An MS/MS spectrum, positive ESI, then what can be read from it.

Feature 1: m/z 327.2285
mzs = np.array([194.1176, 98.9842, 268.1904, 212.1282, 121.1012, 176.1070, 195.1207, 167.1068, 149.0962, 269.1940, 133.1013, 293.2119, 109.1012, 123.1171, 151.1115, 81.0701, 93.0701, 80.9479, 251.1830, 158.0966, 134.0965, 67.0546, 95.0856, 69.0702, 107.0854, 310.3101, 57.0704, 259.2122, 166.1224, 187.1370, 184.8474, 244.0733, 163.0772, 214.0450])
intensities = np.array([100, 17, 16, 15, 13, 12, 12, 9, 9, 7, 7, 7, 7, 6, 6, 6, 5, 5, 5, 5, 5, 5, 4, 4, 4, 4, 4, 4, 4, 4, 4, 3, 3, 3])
ion = ["C11H16NO2+ (loss of C6H15NO2)", "", "C15H26NO3+ (loss of C2H5NO)", "C11H18NO3+ (loss of C6H13NO)", "C9H13+", "C11H14NO+ (loss of C6H17NO3)", "", "C10H15O2+ (loss of C7H16N2O2)", "C10H13O+ (loss of C7H18N2O3)", "", "C10H13+ (loss of C7H18N2O4)", "", "C8H13+", "C9H15+", "C10H15O+ (loss of C7H16N2O3)", "C6H9+", "C7H9+", "", "", "C11H12N+ (loss of C6H19NO4)", "C9H12N+ (loss of C8H19NO4)", "C5H7+", "C7H11+", "C5H9+", "C8H11+", "", "", "", "", "", "", "", "", ""]
Best ion formula, uncertain: C17H31N2O4+. Elutes at 5.1 min.

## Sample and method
Sample origin: Homo sapiens
Acquired on: Q Exactive
Material: human milk
